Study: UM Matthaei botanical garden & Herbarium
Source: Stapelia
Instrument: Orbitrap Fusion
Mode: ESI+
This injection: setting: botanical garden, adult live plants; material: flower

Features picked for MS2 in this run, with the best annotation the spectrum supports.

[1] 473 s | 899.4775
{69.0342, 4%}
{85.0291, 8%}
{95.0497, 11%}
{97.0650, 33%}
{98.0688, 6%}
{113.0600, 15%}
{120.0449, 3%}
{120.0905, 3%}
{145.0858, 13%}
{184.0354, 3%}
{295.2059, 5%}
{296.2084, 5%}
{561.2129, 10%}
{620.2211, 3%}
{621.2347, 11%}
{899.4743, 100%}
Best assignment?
Ion formula C49H71O15+; adduct and structure open. Another ion of the same compound would help confirm this.
Annotated peaks: 69.0342 = C4H5O+; 85.0291 = C4H5O2+; 95.0497 = C6H7O+; 97.0650 = C6H9O+; 113.0600 = C6H9O2+; 145.0858 = C7H13O3+; 295.2059 = C21H27O+; 899.4743 = precursor

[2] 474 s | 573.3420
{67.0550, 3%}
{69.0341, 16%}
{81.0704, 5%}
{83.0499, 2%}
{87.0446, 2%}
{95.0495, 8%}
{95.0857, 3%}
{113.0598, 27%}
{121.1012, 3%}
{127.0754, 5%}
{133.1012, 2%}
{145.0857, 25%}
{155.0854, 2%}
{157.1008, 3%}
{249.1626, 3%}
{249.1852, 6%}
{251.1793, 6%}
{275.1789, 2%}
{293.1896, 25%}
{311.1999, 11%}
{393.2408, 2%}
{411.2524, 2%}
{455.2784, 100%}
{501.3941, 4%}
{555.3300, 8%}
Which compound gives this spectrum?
Ion formula C33H49O8+; adduct and structure open. Likely class: Steroids and steroid derivatives.
Annotated peaks: 69.0341 = C4H5O+; 81.0704 = C6H9+; 95.0495 = C6H7O+; 113.0598 = C6H9O2+; 127.0754 = C7H11O2+; 145.0857 = C7H13O3+; 249.1852 = C16H25O2+; 251.1793 = C19H23+; 293.1896 = C21H25O+; 311.1999 = C21H27O2+; 455.2784 = C28H39O5+ loss of C5H10O3; 555.3300 = C33H47O7+ loss of H2O

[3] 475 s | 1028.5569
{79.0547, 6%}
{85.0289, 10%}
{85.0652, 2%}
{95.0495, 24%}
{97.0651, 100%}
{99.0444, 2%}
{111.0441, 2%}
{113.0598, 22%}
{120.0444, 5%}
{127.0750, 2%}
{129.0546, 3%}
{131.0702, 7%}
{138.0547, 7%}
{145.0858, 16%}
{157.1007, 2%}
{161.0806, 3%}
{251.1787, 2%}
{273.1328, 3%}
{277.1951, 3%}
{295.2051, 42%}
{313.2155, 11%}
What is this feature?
Ion formula C55H82NO17+; adduct and structure open. Another ion of the same compound would help confirm this.
Annotated peaks: 79.0547 = C6H7+; 85.0289 = C4H5O2+; 95.0495 = C6H7O+; 97.0651 = C6H9O+; 113.0598 = C6H9O2+; 120.0444 = C7H6NO+; 131.0702 = C6H11O3+; 138.0547 = C7H8NO2+; 145.0858 = C7H13O3+; 295.2051 = C21H27O+; 313.2155 = C21H29O2+

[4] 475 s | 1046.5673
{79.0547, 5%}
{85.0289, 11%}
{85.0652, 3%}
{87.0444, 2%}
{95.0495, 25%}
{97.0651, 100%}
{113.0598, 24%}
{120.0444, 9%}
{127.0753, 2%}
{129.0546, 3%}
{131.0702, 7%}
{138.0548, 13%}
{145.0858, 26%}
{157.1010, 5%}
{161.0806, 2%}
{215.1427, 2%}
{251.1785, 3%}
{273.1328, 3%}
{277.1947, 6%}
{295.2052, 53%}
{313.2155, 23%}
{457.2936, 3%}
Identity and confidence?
Ion formula C55H84NO18+; adduct and structure open. Likely class: Steroids and steroid derivatives.
Annotated peaks: 79.0547 = C6H7+; 85.0289 = C4H5O2+; 95.0495 = C6H7O+; 97.0651 = C6H9O+; 113.0598 = C6H9O2+; 120.0444 = C7H6NO+; 131.0702 = C6H11O3+; 138.0548 = C7H8NO2+; 145.0858 = C7H13O3+; 157.1010 = C12H13+; 277.1947 = C21H25+; 295.2052 = C21H27O+; 313.2155 = C21H29O2+

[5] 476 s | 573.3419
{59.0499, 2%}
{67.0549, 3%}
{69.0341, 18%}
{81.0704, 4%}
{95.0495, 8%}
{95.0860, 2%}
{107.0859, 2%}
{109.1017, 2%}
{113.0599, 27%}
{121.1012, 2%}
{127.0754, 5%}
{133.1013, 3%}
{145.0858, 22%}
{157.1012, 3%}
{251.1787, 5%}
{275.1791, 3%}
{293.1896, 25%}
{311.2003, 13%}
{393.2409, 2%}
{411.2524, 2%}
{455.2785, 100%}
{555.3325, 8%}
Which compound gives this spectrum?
Ion formula C33H49O8+; adduct and structure open. Likely class: Steroids and steroid derivatives.
Annotated peaks: 69.0341 = C4H5O+; 95.0495 = C6H7O+; 113.0599 = C6H9O2+; 127.0754 = C7H11O2+; 145.0858 = C7H13O3+; 251.1787 = C19H23+; 293.1896 = C21H25O+; 311.2003 = C21H27O2+; 455.2785 = C28H39O5+ loss of C5H10O3; 555.3325 = C33H47O7+ loss of H2O

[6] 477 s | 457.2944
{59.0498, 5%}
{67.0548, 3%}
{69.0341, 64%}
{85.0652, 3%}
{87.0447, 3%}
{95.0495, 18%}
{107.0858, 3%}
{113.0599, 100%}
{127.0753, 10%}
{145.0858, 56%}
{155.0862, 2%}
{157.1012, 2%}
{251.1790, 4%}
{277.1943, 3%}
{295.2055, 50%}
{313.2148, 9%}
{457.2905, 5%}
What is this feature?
Ion formula C28H41O5+; adduct and structure open. Likely class: Steroids and steroid derivatives.
Annotated peaks: 59.0498 = C3H7O+; 69.0341 = C4H5O+; 95.0495 = C6H7O+; 113.0599 = C6H9O2+; 127.0753 = C7H11O2+; 145.0858 = C7H13O3+; 251.1790 = C19H23+; 295.2055 = C21H27O+ loss of C7H14O4; 457.2905 = precursor

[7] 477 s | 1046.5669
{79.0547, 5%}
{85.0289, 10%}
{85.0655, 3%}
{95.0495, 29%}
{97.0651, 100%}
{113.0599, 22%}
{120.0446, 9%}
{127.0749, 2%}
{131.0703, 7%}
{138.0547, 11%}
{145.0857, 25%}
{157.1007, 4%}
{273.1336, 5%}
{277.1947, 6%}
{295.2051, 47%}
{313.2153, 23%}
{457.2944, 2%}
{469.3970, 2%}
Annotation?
Ion formula C55H84NO18+; adduct and structure open. Likely class: Steroids and steroid derivatives.
Annotated peaks: 79.0547 = C6H7+; 85.0289 = C4H5O2+; 95.0495 = C6H7O+; 97.0651 = C6H9O+; 113.0599 = C6H9O2+; 120.0446 = C7H6NO+; 131.0703 = C6H11O3+; 138.0547 = C7H8NO2+; 145.0857 = C7H13O3+; 157.1007 = C12H13+; 273.1336 = C13H21O6+; 277.1947 = C21H25+; 295.2051 = C21H27O+; 313.2153 = C21H29O2+

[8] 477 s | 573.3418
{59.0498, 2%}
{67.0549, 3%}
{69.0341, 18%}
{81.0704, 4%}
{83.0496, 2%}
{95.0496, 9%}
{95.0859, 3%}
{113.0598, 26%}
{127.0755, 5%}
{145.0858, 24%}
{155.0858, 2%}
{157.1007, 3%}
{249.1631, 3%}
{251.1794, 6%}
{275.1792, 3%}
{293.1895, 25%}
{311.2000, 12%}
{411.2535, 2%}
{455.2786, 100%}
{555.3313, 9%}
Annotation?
Ion formula C33H49O8+; adduct and structure open. Likely class: Steroids and steroid derivatives.
Annotated peaks: 69.0341 = C4H5O+; 95.0496 = C6H7O+; 113.0598 = C6H9O2+; 127.0755 = C7H11O2+; 145.0858 = C7H13O3+; 251.1794 = C19H23+; 293.1895 = C21H25O+; 311.2000 = C21H27O2+; 455.2786 = C28H39O5+ loss of C5H10O3; 555.3313 = C33H47O7+ loss of H2O
